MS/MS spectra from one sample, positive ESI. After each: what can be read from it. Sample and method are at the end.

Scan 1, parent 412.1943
257.1158 24
271.1315 26 C17H19O3+
275.1253 18 C16H19O4+
285.1109 23 C17H17O4+
289.1417 31 C17H21O4+
299.1261 39 C18H19O4+
303.1213 26 C17H19O5+
303.1576 19 C18H23O4+
313.1417 22 C19H21O4+ loss of CH9NO4
317.1366 53 C18H21O5+ loss of C2H9NO3
327.1210 18 C19H19O5+ loss of CH11NO3
331.1522 38 C19H23O5+ loss of CH7NO3
335.1469 38 C18H23O6+ loss of C2H7NO2
345.1312 53 C19H21O6+ loss of CH9NO2
349.1630 36 C19H25O6+ loss of CH5NO2
359.1462 37 C20H23O6+ loss of 2 H2O + NH3
359.1835 19
363.1418 51 C19H23O7+ loss of CH7NO
377.1572 100 C20H25O7+ loss of H2O + NH3
377.1960 26
380.1266 19
395.1683 61 C20H27O8+ loss of NH3
ID: Likely formula C20H26O8 ([M+NH4]+, ion C20H30NO8+). Confidence 0.97. tR 6.0 min.

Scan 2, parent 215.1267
93.0694 4 C7H9+
95.0850 12 C7H11+
109.1006 11 C8H13+
119.0849 21 C9H11+ loss of C2H8O4
123.0797 9 C8H11O+ loss of C3H8O3
137.0954 70 C9H13O+ loss of C2H6O3
147.0796 6 C10H11O+ loss of CH8O3
155.1057 11 C9H15O2+ loss of C2H4O2
165.0901 100 C10H13O2+ loss of CH6O2
169.1213 10 C10H17O2+ loss of CH2O2
183.1007 8 C10H15O3+ loss of CH4O
197.1162 12 C11H17O3+ loss of H2O
201.1110 5 C10H17O4+ loss of CH2
ID: The ion is C11H19O4+. Confidence 1.00. tR 5.9 min.

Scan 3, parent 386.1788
59.0491 24 C3H7O+
203.1060 28 C13H15O2+
217.1206 21 C14H17O2+
231.1000 34
245.1159 30 C15H17O3+
249.1118 22
259.0953 36 C15H15O4+
263.1274 29
273.1108 44 C16H17O4+
277.1058 33 C15H17O5+
291.1213 72 C16H19O5+ loss of C2H9NO3
305.1368 38 C17H21O5+ loss of CH7NO3
309.1313 39 C16H21O6+ loss of C2H7NO2
319.1160 61 C17H19O6+ loss of CH9NO2
319.1529 27
323.1470 48 C17H23O6+ loss of CH5NO2
333.1309 31 C18H21O6+ loss of 2 H2O + NH3
333.1682 25
337.1261 77 C17H21O7+ loss of CH7NO
351.1413 100 C18H23O7+ loss of H2O + NH3
351.1790 38
369.1514 79 C18H25O8+ loss of NH3
ID: Likely formula C18H24O8 ([M+NH4]+, ion C18H28NO8+). Confidence 0.97. tR 6.0 min.

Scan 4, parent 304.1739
115.0747 5 C6H11O2+
177.0901 32 C11H13O2+
181.0851 7
205.0849 97 C12H13O3+ loss of C2H13NO3
223.0952 18 C12H15O4+ loss of C2H11NO2
237.1108 100 C13H17O4+ loss of CH9NO2
255.1213 6 C13H19O5+ loss of CH7NO
269.1372 8 C14H21O5+ loss of H2O + NH3
ID: Likely formula C14H22O6 ([M+NH4]+, ion C14H26NO6+). Confidence 1.00. tR 6.0 min.

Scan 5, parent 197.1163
119.0849 13 C9H11+ loss of C2H6O3
123.0798 100 C8H11O+ loss of C3H6O2
137.0954 49 C9H13O+ loss of C2H4O2
147.0796 8 C10H11O+ loss of CH6O2
165.0902 64 C10H13O2+ loss of CH4O
197.1162 24 C11H17O3+ (precursor)
ID: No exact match. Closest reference: Methyl jasmonate, CCC=CCC1C(=O)CCC1CC(=O)OC ([M+H]+ 225.1485), shifted by -28.0313 (-C2H4). Formula C11H16O3, [M+H]+. Treat the relationship as a lead only. tR 6.0 min.

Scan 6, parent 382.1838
227.1055 19
241.1207 18 C16H17O2+
245.1159 26 C15H17O3+
259.1304 20
287.1264 31 C17H19O4+ loss of C2H9NO3
301.1417 27 C18H21O4+ loss of CH7NO3
304.1545 18
305.1364 27 C17H21O5+ loss of C2H7NO2
315.1211 27 C18H19O5+ loss of CH9NO2
319.1521 41 C18H23O5+ loss of CH5NO2
322.1333 18
322.1628 20 C17H24NO5+ loss of C2H4O2
329.1361 26 C19H21O5+ loss of 2 H2O + NH3
329.1732 22
333.1315 39 C18H21O6+ loss of CH7NO
347.1464 74 C19H23O6+ loss of H2O + NH3
347.1840 73
350.1241 26
350.1583 30 C18H24NO6+ loss of CH4O
364.1766 19
365.1573 100 C19H25O7+ loss of NH3
365.1959 29
ID: The ion is C19H28NO7+. Confidence 1.00. tR 6.0 min.

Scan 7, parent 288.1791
109.0642 36 C7H9O+
121.0640 5 C8H9O+
149.0590 27 C9H9O2+
165.0901 5
167.0695 4
175.1109 8 C12H15O+
181.0850 9
193.1213 7 C12H17O2+ loss of C2H9NO3
203.1054 12 C13H15O2+ loss of CH11NO3
207.1370 4 C13H19O2+ loss of CH7NO3
221.1160 100 C13H17O3+ loss of CH9NO2
235.1315 8 C14H19O3+ loss of 2 H2O + NH3
239.0906 5
239.1264 10 C13H19O4+ loss of CH7NO
253.1420 23 C14H21O4+ loss of H2O + NH3
271.1529 4 C14H23O5+ loss of NH3
ID: The ion is C14H26NO5+. Confidence 1.00. tR 5.9 min.

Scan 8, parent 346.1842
101.0592 74 C5H9O2+
114.0908 100
115.0386 25 C5H7O3+
191.1055 20
201.0901 20 C13H13O2+
219.0998 36 C13H15O3+
233.1157 30 C14H17O3+
237.0748 25
237.1106 23 C13H17O4+
247.0953 26 C14H15O4+ loss of C2H13NO3
251.0895 22 C13H15O5+ loss of C3H13NO2
251.1263 30 C14H19O4+ loss of C2H9NO3
265.1059 35 C14H17O5+ loss of C2H11NO2
269.1009 27 C13H17O6+ loss of C3H11NO
269.1349 21
279.1214 52 C15H19O5+ loss of CH9NO2
297.0957 42
297.1318 51 C15H21O6+ loss of CH7NO
311.1107 20
311.1471 39 C16H23O6+ loss of H2O + NH3
329.1213 20
329.1579 27 C16H25O7+ loss of NH3
ID: The ion is C16H28NO7+. Confidence 1.00. tR 5.9 min.

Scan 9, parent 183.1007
67.0540 7 C5H7+
71.0488 5 C4H7O+
72.9367 12
81.0694 7 C6H9+
93.0694 9 C7H9+ loss of C3H6O3
95.0486 7 C6H7O+ loss of C4H8O2
95.0850 30 C7H11+ loss of C3H4O3
97.9682 8
105.0694 14 C8H9+ loss of C2H6O3
109.0642 9 C7H9O+ loss of C3H6O2
109.1006 20 C8H13+ loss of C2H2O3
113.9631 57
119.0849 16 C9H11+ loss of CH2O2 + H2O
123.0797 23 C8H11O+ loss of C2H4O2
131.9736 19
137.0955 47 C9H13O+ loss of CH2O2
141.9579 15
151.0746 7 C9H11O2+ loss of CH4O
155.1058 100 C9H15O2+ loss of CO
159.9683 18
165.0901 21 C10H13O2+ loss of H2O
183.1005 20 C10H15O3+ (precursor)
ID: The ion is C10H15O3+. Confidence 1.00. tR 5.9 min.

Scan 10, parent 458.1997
84.0804 11
101.0229 13 C4H5O3+
115.0385 12 C5H7O3+
123.1161 30 C9H15+
145.0490 17 C6H9O4+
216.1221 26 C10H18NO4+
244.1531 100 C12H22NO4+
285.1103 11
303.1215 12
313.1046 11 C18H17O5+
317.1372 12 C18H21O5+
331.1154 16 C18H19O6+
345.1312 17 C19H21O6+
349.1263 11 C18H21O7+
363.1416 23 C19H23O7+ loss of C2H9NO3
373.1257 14 C20H21O7+ loss of CH11NO3
377.1607 11
391.1350 21
395.1689 13 C20H27O8+ loss of CH5NO2
405.1469 11
409.1470 20 C20H25O9+ loss of CH7NO
423.1624 26 C21H27O9+ loss of H2O + NH3
ID: Best ion formula, uncertain: C21H32NO10+. Confidence 0.75. tR 6.0 min.

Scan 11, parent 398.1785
243.1004 29
257.1161 35 C16H17O3+
259.1319 26 C16H19O3+
271.0961 26
275.1263 32 C16H19O4+
285.1146 26
303.1215 66 C17H19O5+ loss of C2H9NO3
303.1576 27 C18H23O4+ loss of CH5NO4
317.1367 40 C18H21O5+ loss of CH7NO3
317.1737 30
321.1318 36 C17H21O6+ loss of C2H7NO2
331.1159 54 C18H19O6+ loss of CH9NO2
335.1474 61 C18H23O6+ loss of CH5NO2
345.1307 30 C19H21O6+ loss of 2 H2O + NH3
345.1685 38
349.1265 69 C18H21O7+ loss of CH7NO
363.1412 100 C19H23O7+ loss of H2O + NH3
363.1793 56
366.1553 24
381.1501 82
381.1904 28
398.1811 27 C19H28NO8+ (precursor)
ID: Likely formula C19H24O8 ([M+NH4]+, ion C19H28NO8+). Confidence 0.97. tR 5.9 min.

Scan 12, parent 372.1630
189.0901 40 C12H13O2+
217.0854 43
231.1006 39 C14H15O3+
235.0951 35 C13H15O4+
249.1109 48 C14H17O4+
259.1316 38 C16H19O3+
263.0901 51 C14H15O5+
277.1057 90 C15H17O5+ loss of C2H9NO3
277.1421 51 C16H21O4+ loss of CH5NO4
291.1215 36 C16H19O5+ loss of CH7NO3
291.1575 39
295.1161 71 C15H19O6+ loss of C2H7NO2
305.1007 50 C16H17O6+ loss of CH9NO2
305.1369 61
309.1316 54 C16H21O6+ loss of CH5NO2
319.1523 55
323.1110 100 C16H19O7+ loss of CH7NO
323.1476 52
337.1257 98 C17H21O7+ loss of H2O + NH3
337.1634 78
355.1363 87 C17H23O8+ loss of NH3
355.1737 45
ID: Likely formula C17H22O8 ([M+NH4]+, ion C17H26NO8+). Confidence 0.96. tR 5.9 min.

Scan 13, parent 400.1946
217.1210 25 C14H17O2+
245.1161 37
259.1317 38 C16H19O3+
263.1270 25 C15H19O4+
273.1101 36 C16H17O4+
287.1263 50 C17H19O4+
291.1213 31 C16H19O5+
305.1366 70 C17H21O5+ loss of C2H9NO3
315.1207 33 C18H19O5+ loss of CH11NO3
319.1526 49 C18H23O5+ loss of CH7NO3
323.1101 25 C16H19O7+ loss of C3H11NO
323.1469 29 C17H23O6+ loss of C2H7NO2
333.1310 67 C18H21O6+ loss of CH9NO2
337.1254 29 C17H21O7+ loss of C2H9NO
337.1629 66 C18H25O6+ loss of CH5NO2
347.1470 40 C19H23O6+ loss of 2 H2O + NH3
351.1034 24
351.1421 68 C18H23O7+ loss of CH7NO
365.1194 30
365.1574 100 C19H25O7+ loss of H2O + NH3
383.1222 30
383.1709 70
ID: Likely formula C19H26O8 ([M+NH4]+, ion C19H30NO8+). Confidence 0.98. tR 5.9 min.

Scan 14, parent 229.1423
81.0695 7 C6H9+
91.0537 10 C7H7+
93.0693 7 C7H9+
95.0486 16 C6H7O+
95.0850 9 C7H11+
109.0642 8 C7H9O+
109.1007 7 C8H13+
119.0849 100 C9H11+
123.0797 8 C8H11O+
137.0593 8
137.0954 77 C9H13O+ loss of C3H8O3
147.0796 29 C10H11O+ loss of C2H10O3
147.1160 21 C11H15+ loss of CH6O4
165.0538 7
165.0901 83 C10H13O2+ loss of C2H8O2
165.1265 17 C11H17O+ loss of CH2O2 + H2O
169.0847 6 C9H13O3+ loss of C3H8O
179.1057 6 C11H15O2+ loss of CH6O2
193.1213 46 C12H17O2+ loss of 2 H2O
197.1161 14 C11H17O3+ loss of CH4O
211.1314 11 C12H19O3+ loss of H2O
229.1419 12 C12H21O4+ (precursor)
ID: Likely formula C12H20O4 ([M+H]+, ion C12H21O4+). Confidence 0.98. tR 6.0 min.

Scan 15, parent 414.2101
204.1738 98 C14H22N+
231.1006 35
273.1104 37
291.1219 33
301.1420 59 C18H21O4+
305.1002 41
319.1154 58 C17H19O6+ loss of C3H13NO2
319.1525 58 C18H23O5+ loss of C2H9NO3
329.1362 38 C19H21O5+ loss of CH11NO3
333.1680 44 C19H25O5+ loss of CH7NO3
337.1265 59 C17H21O7+ loss of C3H11NO
347.1101 62
347.1478 63 C19H23O6+ loss of CH9NO2
351.1432 41
351.1789 35 C19H27O6+ loss of CH5NO2
361.1632 53 C20H25O6+ loss of 2 H2O + NH3
365.1187 64
365.1611 59
379.1359 69
379.1740 100 C20H27O7+ loss of H2O + NH3
397.1387 51
397.1923 55
ID: The ion is C20H32NO8+. Confidence 0.99. tR 6.0 min.

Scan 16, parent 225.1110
109.1006 32 C8H13+
137.0954 17 C9H13O+ loss of C3H4O3
165.0901 100 C10H13O2+ loss of C2H4O2
193.0850 7 C11H13O3+ loss of CH4O
225.1103 4 C12H17O4+ (precursor)
ID: Likely formula C12H16O4 ([M+H]+, ion C12H17O4+). Confidence 0.96. tR 5.9 min.
Structure candidates for C12H16O4 [M+H]+, most likely first: COC(=O)C12CCC(C)(C(=O)C1=O)C2(C)C 0.15; CC(=O)OC1CC2C(=O)C(=O)C1(C)C2(C)C 0.15; methyl 5-methyl-2,6-dioxobicyclo[3.3.1]nonane-1-carboxylate, COC(=O)C12CCC(=O)C(C)(CCC1=O)C2 0.12; C=C(C)C1(C(=O)OC)CCC(=O)C(C)C1=O 0.09; other 0.49

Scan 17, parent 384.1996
59.0491 100 C3H7O+
117.0903 35 C6H13O2+
131.0695 14 C6H11O3+
175.1324 12 C9H19O3+
243.1371 12 C16H19O2+
261.1110 14
271.1317 14 C17H19O3+
289.1064 16 C16H17O5+ loss of C3H13NO2
289.1422 17 C17H21O4+ loss of C2H9NO3
303.1577 15 C18H23O4+ loss of CH7NO3
307.1161 13 C16H19O6+ loss of C3H11NO
317.1011 12
317.1372 16 C18H21O5+ loss of CH9NO2
321.1316 15 C17H21O6+ loss of C2H9NO
321.1683 13 C18H25O5+ loss of CH5NO2
331.1522 20 C19H23O5+ loss of 2 H2O + NH3
335.1104 20
335.1474 16 C18H23O6+ loss of CH7NO
349.1257 19
349.1631 38 C19H25O6+ loss of H2O + NH3
367.1362 20
367.1740 24 C19H27O7+ loss of NH3
ID: Likely formula C19H26O7 ([M+NH4]+, ion C19H30NO7+). Confidence 0.98. tR 6.0 min.

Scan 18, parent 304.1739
99.0800 6 C6H11O+
111.0435 16 C6H7O2+
113.0591 8 C6H9O2+
115.0383 11 C5H7O3+
123.0799 5 C8H11O+
125.0589 5 C7H9O2+
149.0953 5 C10H13O+
159.0797 4 C11H11O+
163.0742 7 C10H11O2+
169.0851 7 C9H13O3+
177.0901 35 C11H13O2+
184.0747 13
187.0745 7 C12H11O2+
195.1006 19 C11H15O3+
205.0849 36 C12H13O3+ loss of C2H13NO3
209.1162 22 C12H17O3+ loss of C2H9NO3
223.0953 26 C12H15O4+ loss of C2H11NO2
237.1108 100 C13H17O4+ loss of CH9NO2
244.0950 12
255.1213 12 C13H19O5+ loss of CH7NO
269.1369 28 C14H21O5+ loss of H2O + NH3
272.0892 5
ID: Likely formula C14H22O6 ([M+NH4]+, ion C14H26NO6+). Confidence 0.95. tR 5.9 min.

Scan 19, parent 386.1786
203.1059 31 C13H15O2+
217.1210 26 C14H17O2+
231.1005 41
245.1158 39 C15H17O3+
249.1110 25 C14H17O4+
259.0954 38 C15H15O4+
263.1259 35 C15H19O4+
273.1104 38 C16H17O4+
277.1055 33 C15H17O5+
291.1219 86 C16H19O5+ loss of C2H9NO3
301.1052 22 C17H17O5+ loss of CH11NO3
305.1366 38 C17H21O5+ loss of CH7NO3
309.1317 42 C16H21O6+ loss of C2H7NO2
319.1158 70 C17H19O6+ loss of CH9NO2
319.1521 22
323.1465 44 C17H23O6+ loss of CH5NO2
333.1304 27
333.1642 31
337.1263 74 C17H21O7+ loss of CH7NO
351.1414 100 C18H23O7+ loss of H2O + NH3
351.1791 44
369.1517 65 C18H25O8+ loss of NH3
ID: Likely formula C18H24O8 ([M+NH4]+, ion C18H28NO8+). Confidence 0.97. tR 5.9 min.

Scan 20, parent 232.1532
109.1006 4 C8H13+
119.0849 6 C9H11+
137.0954 31 C9H13O+ loss of C2H9NO3
155.1057 5 C9H15O2+ loss of C2H7NO2
165.0902 100 C10H13O2+ loss of CH9NO2
169.1214 14 C10H17O2+ loss of CH5NO2
183.1006 12 C10H15O3+ loss of CH7NO
197.1162 36 C11H17O3+ loss of H2O + NH3
201.1111 12 C10H17O4+ loss of CH5N
215.1266 22 C11H19O4+ loss of NH3
ID: The ion is C11H22NO4+. Confidence 1.00. tR 5.9 min.

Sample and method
Listed for the study as a whole: environmental samples, Synechococcus
Acquired on: Q Exactive Plus
Preparation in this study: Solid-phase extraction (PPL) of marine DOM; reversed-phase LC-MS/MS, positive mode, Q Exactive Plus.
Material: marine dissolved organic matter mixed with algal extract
Method: positive mode MS2, Q Exactive Plus
Study: DOM Inter-Laboratory-LCMS-2021-Lab030
Keywords: DOM, Interlab study
